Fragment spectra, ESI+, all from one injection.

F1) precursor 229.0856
# 30-100%
229.0842 [C14H13O3+ (precursor)]
# 5-30%
175.0386 [C10H7O3+] / 213.0571 / 185.0602 [C12H9O2+] / 214.0621
# 0-5%
147.0451 [C9H7O2+] / 187.0371 [C11H7O3+] / 115.0539 [C9H7+] / 159.0415 / 142.0083 / 101.9671 / 187.0731 / 200.9484 / 201.0541 [C12H9O3+]
Result: Ion formula C14H13O3+; adduct and structure open. Likely class: Coumarins and derivatives. (p = 0.99). It comes off at 8.3 min.
Chance of each structure: Marmesin, CC(C)(O)C1Cc2cc3ccc(=O)oc3cc2O1 as [M+H-H2O]+ 0.25 | angenomalin, C=C(C)C1Cc2c(ccc3ccc(=O)oc23)O1 as [M+H]+ 0.14 | 2-prop-1-en-2-yl-2,3-dihydrofuro[2,3-g]chromen-6-one, C=C(C)C1Cc2cc3oc(=O)ccc3cc2O1 as [M+H]+ 0.07 | not listed 0.54

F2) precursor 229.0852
# 30-100%
229.0862 [C14H13O3+ (precursor)]
# 5-30%
175.0374 [C10H7O3+] / 187.0385 [C11H7O3+]
# 0-5%
159.0429 [C10H7O2+] / 201.0910 [C13H13O2+] / 187.0733 / 213.0504 / 214.0537 / 200.0356 / 197.0585 [C13H9O2+] / 147.0412 / 176.0416 / 157.0636 [C11H9O+] / 145.9296
Result: Ion formula C14H13O3+; adduct and structure open. (p = 0.99). It comes off at 6.6 min.

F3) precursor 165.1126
# 30-100%
165.1126 [C8H13N4+ (precursor)] / 125.0828 [C5H9N4+]
# 5-30%
124.0860 [C6H10N3+] / 148.0853 [C8H10N3+] / 149.0826 [C7H9N4+] / 83.0604 [C4H7N2+] / 147.0925 / 123.0939 / 147.0683 / 137.1053 / 146.0839 / 137.0903
# 0-5%
129.9660
Result: Ion formula C8H13N4+; adduct and structure open. (p = 1.00). It comes off at 14.6 min.

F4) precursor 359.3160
# 30-100%
341.3043 [C21H41O3+] / 267.2682 [C18H35O+]
# 5-30%
95.0847 [C7H11+] / 97.1010 [C7H13+] / 268.2710 / 342.3031 / 85.0996 / 123.1158 [C9H15+] / 359.3142 [C21H43O4+ (precursor)] / 75.0437 [C3H7O2+] / 83.0851 [C6H11+] / 81.0653 / 285.2824 / 249.2549
Result: Ion formula C21H43O4+; adduct and structure open. Likely class: Glycerolipids. (p = 1.00). It comes off at 10.4 min.

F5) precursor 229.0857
# 30-100%
229.0855 [C14H13O3+ (precursor)]
# 5-30%
175.0385 [C10H7O3+] / 159.0457 / 214.0628 / 213.0539 [C13H9O3+] / 131.0476 [C9H7O+]
# 0-5%
187.0396 [C11H7O3+] / 147.0422 / 170.0743 / 187.0751 [C12H11O2+] / 169.0641 [C12H9O+] / 211.0782 / 144.0553 / 161.0888
Result: C14H13O3+; most likely C14H12O3 as [M+H]+. No structure assigned. (p = 0.91). It comes off at 7.8 min.
Chance of each structure for C14H12O3 [M+H]+: Seselin, CC1(C)C=Cc2c(ccc3ccc(=O)oc23)O1 0.18 | Xanthyletin, CC1(C)C=Cc2cc3ccc(=O)oc3cc2O1 0.11 | not listed 0.71

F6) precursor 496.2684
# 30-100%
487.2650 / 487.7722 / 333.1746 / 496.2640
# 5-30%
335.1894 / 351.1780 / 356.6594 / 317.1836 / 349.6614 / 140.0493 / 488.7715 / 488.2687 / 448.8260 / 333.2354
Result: Not annotated. It comes off at 9.5 min.

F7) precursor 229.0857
# 30-100%
229.0852 [C14H13O3+ (precursor)]
# 5-30%
175.0383 [C10H7O3+] / 213.0522 / 214.0593
# 0-5%
147.0435 [C9H7O2+] / 159.0397 / 208.0589 / 173.0594 [C11H9O2+] / 211.0795 / 187.0643 / 155.0839 [C12H11+] / 187.0362 / 186.0689 / 197.0580 [C13H9O2+]
Result: Ion formula C14H13O3+; adduct and structure open. Likely class: Coumarins and derivatives. (p = 1.00). It comes off at 7.1 min.
Chance of each structure: Marmesin, CC(C)(O)C1Cc2cc3ccc(=O)oc3cc2O1 as [M+H-H2O]+ 0.25 | 2-prop-1-en-2-yl-2,3-dihydrofuro[2,3-g]chromen-6-one, C=C(C)C1Cc2cc3oc(=O)ccc3cc2O1 as [M+H]+ 0.18 | angenomalin, C=C(C)C1Cc2c(ccc3ccc(=O)oc23)O1 as [M+H]+ 0.07 | Aegelinol, CC1(C)Oc2cc3oc(=O)ccc3cc2CC1O as [M+H-H2O]+ 0.06 | not listed 0.44

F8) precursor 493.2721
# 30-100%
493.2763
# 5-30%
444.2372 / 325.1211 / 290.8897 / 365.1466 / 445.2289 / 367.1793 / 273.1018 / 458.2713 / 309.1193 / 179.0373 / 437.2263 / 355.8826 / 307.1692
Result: Unknown. It comes off at 9.8 min.

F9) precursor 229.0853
# 30-100%
229.0848 [C14H13O3+ (precursor)]
# 5-30%
175.0371 [C10H7O3+] / 187.0392 [C11H7O3+] / 213.0552 [C13H9O3+] / 187.0716 / 159.0461
# 0-5%
214.0592 / 131.0491 [C9H7O+] / 201.0870 / 211.0728 / 149.0589 [C9H9O2+] / 168.0526 / 170.0733 / 176.0397
Result: Ion formula C14H13O3+; adduct and structure open. (p = 1.00). It comes off at 6.8 min.
Chance of each structure for C14H12O3 [M+H]+: Seselin, CC1(C)C=Cc2c(ccc3ccc(=O)oc23)O1 0.09 | angenomalin, C=C(C)C1Cc2c(ccc3ccc(=O)oc23)O1 0.08 | 2,2-dimethylpyrano[2,3-b]chromen-5-one, CC1(C)C=Cc2c(oc3ccccc3c2=O)O1 0.05 | not listed 0.78

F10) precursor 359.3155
# 30-100%
341.3050 [C21H41O3+] / 267.2681 [C18H35O+]
# 5-30%
97.1011 [C7H13+] / 95.0853 [C7H11+] / 268.2682 / 113.1311 [C8H17+] / 285.2750 / 342.3112 / 83.0868 [C6H11+] / 81.0685 [C6H9+] / 123.1180 [C9H15+] / 267.2391 / 85.1017 [C6H13+] / 111.1166 [C8H15+]
Result: Ion formula C21H43O4+; adduct and structure open. Likely class: Glycerolipids. (p = 1.00). It comes off at 10.4 min.

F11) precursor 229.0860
# 30-100%
229.0841 [C14H13O3+ (precursor)]
# 5-30%
187.0398 [C11H7O3+] / 213.0544 [C13H9O3+] / 147.0436 [C9H7O2+] / 214.0631 / 175.0367 / 186.0706 / 159.0444 [C10H7O2+]
# 0-5%
163.0387 [C9H7O3+] / 187.0742 [C12H11O2+] / 189.0508 / 200.0363 / 185.0473 / 197.0434
Result: Ion formula C14H13O3+; adduct and structure open. (p = 1.00). It comes off at 7.3 min.
Chance of each structure for C14H12O3 [M+H]+: Seselin, CC1(C)C=Cc2c(ccc3ccc(=O)oc23)O1 0.21 | angenomalin, C=C(C)C1Cc2c(ccc3ccc(=O)oc23)O1 0.06 | CC1(C)C=Cc2oc(=O)c3ccccc3c2O1 (in silico) 0.03 | not listed 0.70

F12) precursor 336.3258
# 30-100%
336.3243 [C22H42NO+ (precursor)] / 319.3005 [C22H39O+]
# 5-30%
301.2884 [C22H37+] / 198.1845 [C12H24NO+] / 95.0860 [C7H11+] / 320.3036 / 238.2168 [C15H28NO+] / 151.1460 / 83.0853 [C6H11+] / 254.2482 [C16H32NO+] / 121.0992 / 226.2143 [C14H28NO+] / 139.1144 / 165.1670
Result: Ion formula C22H42NO+; adduct and structure open. (p = 0.95). It comes off at 10.7 min.
Chance of each structure for C22H41NO [M+H]+: N-butyloctadeca-9,12-dienamide, CCCCCC=CCC=CCCCCCCCC(=O)NCCCC 0.14 | not listed 0.86

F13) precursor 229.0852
# 30-100%
229.0844 [C14H13O3+ (precursor)]
# 5-30%
175.0378 [C10H7O3+] / 187.0387 [C11H7O3+] / 213.0556 [C13H9O3+] / 214.0634 / 186.0670 / 211.0753 [C14H11O2+]
# 0-5%
159.0439 [C10H7O2+] / 176.0419 / 142.0758 / 181.9495 / 168.0590 / 144.0013 / 187.0733
Result: Ion formula C14H13O3+; adduct and structure open. (p = 1.00). It comes off at 7.2 min.
Chance of each structure for C14H12O3 [M+H]+: Seselin, CC1(C)C=Cc2c(ccc3ccc(=O)oc23)O1 0.32 | 2,2-dimethylpyrano[3,2-c]chromen-5-one, CC1(C)C=Cc2c(c3ccccc3oc2=O)O1 0.06 | not listed 0.62

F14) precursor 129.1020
# 30-100%
129.1014 [C6H13N2O+ (precursor)]
# 5-30%
87.0904 [C4H11N2+] / 101.9632 / 117.9613
# 0-5%
84.0810 [C5H10N+]
Result: C6H13N2O+; most likely C6H12N2O as [M+H]+. No structure assigned. (p = 0.92). It comes off at 14.5 min.
Chance of each structure for C6H12N2O [M+H]+: NC1CCCCNC1=O 0.30 | 3-amino-5-methylpiperidin-2-one, CC1CNC(=O)C(N)C1 0.05 | not listed 0.65

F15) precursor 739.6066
# 30-100%
381.2970
# 5-30%
382.3004 / 378.2896 / 557.4438 [C32H61O7+] / 378.7919 / 557.9454
# 0-5%
558.4455 / 359.2471 / 245.1594 / 383.3026
Result: Ion formula C42H84NaO8+; adduct and structure open. (p = 0.97). It comes off at 10.4 min.

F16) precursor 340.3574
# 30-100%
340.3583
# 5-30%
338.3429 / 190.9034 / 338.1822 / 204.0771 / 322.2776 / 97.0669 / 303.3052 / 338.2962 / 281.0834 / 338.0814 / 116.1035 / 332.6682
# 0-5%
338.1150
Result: Unknown. It comes off at 12.2 min.

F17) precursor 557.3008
# 30-100%
331.2825 [C19H39O4+] / 313.2705 [C19H37O3+] / 239.2374 [C16H31O+]
# 5-30%
332.2900 / 314.2742 / 221.2332 / 240.2418 / 539.2918 [C25H47O10S+] / 315.2755 / 529.2905 / 415.8227 / 333.2600 [C22H37S+] / 85.1067 / 125.1309 [C9H17+]
Result: C25H49O11S+; most likely C25H48O11S as [M+H]+. No structure assigned. Likely class: Glycerolipids. (p = 0.94). It comes off at 7.3 min.

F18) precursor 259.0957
# 30-100%
259.0966 [C15H15O4+ (precursor)] / 229.0490 [C13H9O4+]
# 5-30%
189.0526 [C11H9O3+] / 252.9546 / 217.0488 [C12H9O4+] / 234.9418 / 201.0553 [C12H9O3+] / 202.0857
# 0-5%
205.0467 / 254.9370 / 230.0593 / 227.0746 / 213.0872 / 177.0518
Result: Ion formula C15H15O4+; adduct and structure open. (p = 0.99). It comes off at 6.3 min.
Chance of each structure for C15H14O4 [M+H]+: 5-Methoxyseselin, COc1cc2c(c3oc(=O)ccc13)C=CC(C)(C)O2 0.10 | Xanthoxyletin, COc1c2c(cc3oc(=O)ccc13)OC(C)(C)C=C2 0.06 | not listed 0.84

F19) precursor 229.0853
# 30-100%
229.0856 [C14H13O3+ (precursor)]
# 5-30%
175.0375 [C10H7O3+] / 187.0392 [C11H7O3+]
# 0-5%
131.0501 [C9H7O+] / 213.0528 [C13H9O3+] / 201.0494 / 214.0628 / 185.0546 / 147.0448 [C9H7O2+] / 176.0457 / 186.0681 / 159.0420 / 189.0558 [C11H9O3+] / 208.0625
Result: C14H13O3+; most likely C14H12O3 as [M+H]+. No structure assigned. (p = 0.93). It comes off at 6.8 min.
Chance of each structure for C14H12O3 [M+H]+: Seselin, CC1(C)C=Cc2c(ccc3ccc(=O)oc23)O1 0.18 | Xanthyletin, CC1(C)C=Cc2cc3ccc(=O)oc3cc2O1 0.11 | not listed 0.71

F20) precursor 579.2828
# 30-100%
579.2847 [C25H48NaO11S+ (precursor)] / 353.2648 [C19H38NaO4+]
# 5-30%
354.2736 / 355.2651 / 349.1381 / 349.8069 / 383.8026 / 518.1868 / 250.0802 / 261.0633 [C7H17O8S+] / 365.1519 / 412.7679 / 234.9587
# 0-5%
328.8524
Result: C25H48NaO11S+; most likely C25H48O11S as [M+Na]+. No structure assigned. Likely class: Glycerolipids. This ion alone may not settle the call. (p = 0.93). It comes off at 7.3 min.

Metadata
Species: Citrus sinensis
Acquired on: maXis 4G
Preparation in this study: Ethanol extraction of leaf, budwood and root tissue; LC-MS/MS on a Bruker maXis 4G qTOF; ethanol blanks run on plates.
Material: Leaf
Setting: orchard grove
Strain: Valencia scion
Disease rating: 3
Extract: ethanol
Genotype: rootstock Swingle
Dataset: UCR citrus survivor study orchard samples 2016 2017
